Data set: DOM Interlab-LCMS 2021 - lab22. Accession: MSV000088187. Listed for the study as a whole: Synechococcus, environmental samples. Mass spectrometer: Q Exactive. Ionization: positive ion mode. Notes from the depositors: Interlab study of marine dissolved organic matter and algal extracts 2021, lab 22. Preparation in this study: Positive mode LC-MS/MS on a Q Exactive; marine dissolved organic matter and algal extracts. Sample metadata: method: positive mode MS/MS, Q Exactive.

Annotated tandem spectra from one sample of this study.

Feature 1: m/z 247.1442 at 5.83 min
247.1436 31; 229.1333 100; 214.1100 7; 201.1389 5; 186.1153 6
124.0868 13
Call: The ion is C14H19N2O2+. (p = 1.00).
Annotated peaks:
  201.1389 = C13H17N2+ (CH2O2 lost)
  229.1333 = C14H17N2O+ (H2O lost)
  247.1436 = C14H19N2O2+ precursor

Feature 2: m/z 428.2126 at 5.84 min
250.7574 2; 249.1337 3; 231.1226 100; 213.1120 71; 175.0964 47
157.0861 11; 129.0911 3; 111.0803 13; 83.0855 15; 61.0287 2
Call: Ion C17H34NO11+, likely [M+NH4]+ of C17H30O11; structure open. Class: Saccharolipids. (p = 0.99).
Annotated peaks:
  83.0855 = C6H11+
  111.0803 = C7H11O+
  157.0861 = C8H13O3+
  175.0964 = C8H15O4+
  213.1120 = C11H17O4+
  231.1226 = C11H19O5+ (C6H15NO6 lost)

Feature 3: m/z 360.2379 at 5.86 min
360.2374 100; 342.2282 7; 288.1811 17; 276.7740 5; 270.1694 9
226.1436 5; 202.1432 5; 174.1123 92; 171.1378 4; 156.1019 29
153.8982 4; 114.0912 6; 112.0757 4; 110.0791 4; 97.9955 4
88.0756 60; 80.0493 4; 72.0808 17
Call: Ion C18H34NO6+, likely [M+H]+ of C18H33NO6; structure open. (p = 0.83).
Annotated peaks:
  72.0808 = C4H10N+
  80.0493 = C5H6N+
  88.0756 = C4H10NO+
  112.0757 = C6H10NO+
  114.0912 = C6H12NO+
  156.1019 = C8H14NO2+
  171.1378 = C10H19O2+ (C8H15NO4 lost)
  174.1123 = C8H16NO3+ (C10H18O3 lost)
  202.1432 = C10H20NO3+ (C8H14O3 lost)
  226.1436 = C12H20NO3+ (C6H14O3 lost)
  270.1694 = C14H24NO4+ (C4H10O2 lost)
  288.1811 = C14H26NO5+ (C4H8O lost)
  342.2282 = C18H32NO5+ (H2O lost)
  360.2374 = C18H34NO6+ precursor

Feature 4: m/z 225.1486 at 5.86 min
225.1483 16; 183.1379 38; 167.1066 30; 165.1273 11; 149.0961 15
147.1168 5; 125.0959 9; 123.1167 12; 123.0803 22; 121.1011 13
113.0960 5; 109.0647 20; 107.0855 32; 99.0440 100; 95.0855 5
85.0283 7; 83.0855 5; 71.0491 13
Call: The ion is C13H21O3+. (p = 1.00).
Annotated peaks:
  71.0491 = C4H7O+ (C9H14O2 lost)
  83.0855 = C6H11+ (C7H10O3 lost)
  85.0283 = C4H5O2+ (C9H16O lost)
  95.0855 = C7H11+ (C6H10O3 lost)
  99.0440 = C5H7O2+ (C8H14O lost)
  107.0855 = C8H11+ (C5H10O3 lost)
  109.0647 = C7H9O+ (C6H12O2 lost)
  113.0960 = C7H13O+ (C6H8O2 lost)
  121.1011 = C9H13+ (C4H8O3 lost)
  123.0803 = C8H11O+ (C5H10O2 lost)
  123.1167 = C9H15+ (C4H6O3 lost)
  125.0959 = C8H13O+ (C5H8O2 lost)
  147.1168 = C11H15+ (C2H6O3 lost)
  149.0961 = C10H13O+ (C3H8O2 lost)
  165.1273 = C11H17O+ (C2H4O2 lost)
  167.1066 = C10H15O2+ (C3H6O lost)
  183.1379 = C11H19O2+ (C2H2O lost)
  225.1483 = C13H21O3+ precursor

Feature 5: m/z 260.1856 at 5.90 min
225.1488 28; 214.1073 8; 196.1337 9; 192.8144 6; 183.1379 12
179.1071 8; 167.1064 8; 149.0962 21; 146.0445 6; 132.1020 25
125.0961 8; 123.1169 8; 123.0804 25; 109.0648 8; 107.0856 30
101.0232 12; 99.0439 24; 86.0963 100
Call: The ion is C13H26NO4+. (p = 0.99).
Annotated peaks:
  99.0439 = C5H7O2+ (C8H19NO2 lost)
  101.0232 = C4H5O3+ (C9H21NO lost)
  107.0856 = C8H11+ (C5H15NO4 lost)
  109.0648 = C7H9O+ (C6H17NO3 lost)
  123.0804 = C8H11O+ (C5H15NO3 lost)
  123.1169 = C9H15+ (C4H11NO4 lost)
  125.0961 = C8H13O+ (C5H13NO3 lost)
  149.0962 = C10H13O+ (C3H13NO3 lost)
  167.1064 = C10H15O2+ (C3H11NO2 lost)
  179.1071 = C11H15O2+ (C2H11NO2 lost)
  183.1379 = C11H19O2+ (C2H7NO2 lost)
  196.1337 = C11H18NO2+ (C2H8O2 lost)
  225.1488 = C13H21O3+ (H2O + NH3 lost)

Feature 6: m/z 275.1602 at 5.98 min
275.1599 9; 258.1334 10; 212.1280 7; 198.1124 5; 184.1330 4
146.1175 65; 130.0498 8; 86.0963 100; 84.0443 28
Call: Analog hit: gamma-Glutamylleucine | CC(C)CC(NC(=O)CCC(N)C(=O)O)C(=O)O | [M+H]+ | delta +14.0157 | +CH2. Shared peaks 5, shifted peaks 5. Ion C12H23N2O5+, neutral C12H22N2O5. Reads as one more CH2 (methylated form or homolog).
Annotated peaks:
  84.0443 = C4H6NO+ (C8H17NO4 lost)
  86.0963 = C5H12N+ (C7H11NO5 lost)
  130.0498 = C5H8NO3+ (C7H15NO2 lost)
  146.1175 = C7H16NO2+ (C5H7NO3 lost)
  184.1330 = C10H18NO2+ (C2H5NO3 lost)
  198.1124 = C10H16NO3+ (C2H7NO2 lost)
  212.1280 = C11H18NO3+ (CH5NO2 lost)
  258.1334 = C12H20NO5+ (NH3 lost)
  275.1599 = C12H23N2O5+ precursor

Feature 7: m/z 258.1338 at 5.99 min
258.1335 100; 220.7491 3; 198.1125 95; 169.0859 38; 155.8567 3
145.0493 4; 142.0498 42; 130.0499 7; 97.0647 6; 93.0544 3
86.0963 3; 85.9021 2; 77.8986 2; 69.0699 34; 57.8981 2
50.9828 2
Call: The ion is C12H20NO5+. Class: Carboxylic acids and derivatives. (p = 0.99).
Annotated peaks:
  69.0699 = C5H9+ (C7H11NO5 lost)
  97.0647 = C6H9O+ (C6H11NO4 lost)
  130.0499 = C5H8NO3+ (C7H12O2 lost)
  142.0498 = C6H8NO3+ (C6H12O2 lost)
  145.0493 = C6H9O4+ (C6H11NO lost)
  169.0859 = C9H13O3+ (C3H7NO2 lost)
  198.1125 = C10H16NO3+ (C2H4O2 lost)
  258.1335 = C12H20NO5+ precursor

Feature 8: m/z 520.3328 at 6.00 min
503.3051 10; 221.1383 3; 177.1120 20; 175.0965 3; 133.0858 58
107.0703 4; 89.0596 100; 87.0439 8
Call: [M+NH4]+ of undecaethylene glycol (C22H46O12); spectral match. OCCOCCOCCOCCOCCOCCOCCOCCOCCOCCOCCO. Compound class: Organic oxygen compounds > Organooxygen compounds.
Annotated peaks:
  87.0439 = C4H7O2+
  89.0596 = C4H9O2+ (*CCOCCO)
  133.0858 = C6H13O3+ (*CCOCCOCCO)
  175.0965 = C8H15O4+
  177.1120 = C8H17O4+ (*CCOCCOCCOCCO)
  221.1383 = C10H21O5+ (*CCOCCOCCOCCOCCO)
  503.3051 = C22H47O12+ (NH3 lost)

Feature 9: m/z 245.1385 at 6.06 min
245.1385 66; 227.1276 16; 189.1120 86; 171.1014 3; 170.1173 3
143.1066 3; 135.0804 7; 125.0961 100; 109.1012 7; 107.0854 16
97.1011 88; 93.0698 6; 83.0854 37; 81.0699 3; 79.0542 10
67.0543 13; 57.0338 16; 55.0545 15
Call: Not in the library, but it fragments like Diethyl 2-methyl-3-oxosuccinate (CCOC(=O)C(=O)C(C)C(=O)OCC) offset by +42.0470 = +C3H6. (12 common, 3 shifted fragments) Formula C12H20O5, [M+H]+. The formula is firmer than the structure.
Annotated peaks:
  55.0545 = C4H7+ (C8H14O5 lost)
  57.0338 = C3H5O+ (C9H16O4 lost)
  67.0543 = C5H7+ (C7H14O5 lost)
  79.0542 = C6H7+ (C6H14O5 lost)
  81.0699 = C6H9+ (C6H12O5 lost)
  83.0854 = C6H11+ (C6H10O5 lost)
  93.0698 = C7H9+ (C5H12O5 lost)
  97.1011 = C7H13+ (C5H8O5 lost)
  107.0854 = C8H11+ (C4H10O5 lost)
  109.1012 = C8H13+ (C4H8O5 lost)
  125.0961 = C8H13O+ (C4H8O4 lost)
  135.0804 = C9H11O+ (C3H10O4 lost)
  171.1014 = C9H15O3+ (C3H6O2 lost)
  189.1120 = C9H17O4+ (C3H4O lost)
  245.1385 = C12H21O5+ precursor

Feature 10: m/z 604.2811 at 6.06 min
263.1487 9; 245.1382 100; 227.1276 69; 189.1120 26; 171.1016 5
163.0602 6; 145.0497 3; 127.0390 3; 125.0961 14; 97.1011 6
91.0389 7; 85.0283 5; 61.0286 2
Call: Ion C24H46NO16+, likely [M+NH4]+ of C24H42O16; structure open. (p = 0.99).
Annotated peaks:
  85.0283 = C4H5O2+
  91.0389 = C3H7O3+
  97.1011 = C7H13+
  125.0961 = C8H13O+
  163.0602 = C6H11O5+
  171.1016 = C9H15O3+
  189.1120 = C9H17O4+
  227.1276 = C12H19O4+
  245.1382 = C12H21O5+
  263.1487 = C12H23O6+

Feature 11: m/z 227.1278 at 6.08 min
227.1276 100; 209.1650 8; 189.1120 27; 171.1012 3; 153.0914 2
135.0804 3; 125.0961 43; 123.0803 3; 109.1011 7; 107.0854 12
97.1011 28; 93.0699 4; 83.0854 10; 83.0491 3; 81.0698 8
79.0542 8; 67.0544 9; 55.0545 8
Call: The ion is C12H19O4+. (p = 1.00).
Annotated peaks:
  55.0545 = C4H7+ (C8H12O4 lost)
  67.0544 = C5H7+ (C7H12O4 lost)
  79.0542 = C6H7+ (C6H12O4 lost)
  81.0698 = C6H9+ (C6H10O4 lost)
  83.0491 = C5H7O+ (C7H12O3 lost)
  83.0854 = C6H11+ (C6H8O4 lost)
  93.0699 = C7H9+ (C5H10O4 lost)
  97.1011 = C7H13+ (C5H6O4 lost)
  107.0854 = C8H11+ (C4H8O4 lost)
  109.1011 = C8H13+ (C4H6O4 lost)
  123.0803 = C8H11O+ (C4H8O3 lost)
  125.0961 = C8H13O+ (C4H6O3 lost)
  135.0804 = C9H11O+ (C3H8O3 lost)
  153.0914 = C9H13O2+ (C3H6O2 lost)
  171.1012 = C9H15O3+ (C3H4O lost)
  189.1120 = C9H17O4+ (C3H2 lost)
  227.1276 = C12H19O4+ precursor

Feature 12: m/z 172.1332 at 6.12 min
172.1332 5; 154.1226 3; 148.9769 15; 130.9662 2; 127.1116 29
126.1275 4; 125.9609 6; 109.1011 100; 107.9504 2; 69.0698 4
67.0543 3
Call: The ion is C9H18NO2+. (p = 1.00).
Annotated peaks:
  109.1011 = C8H13+ (CH5NO2 lost)
  126.1275 = C8H16N+ (CH2O2 lost)
  127.1116 = C8H15O+ (CH3NO lost)
  172.1332 = C9H18NO2+ precursor
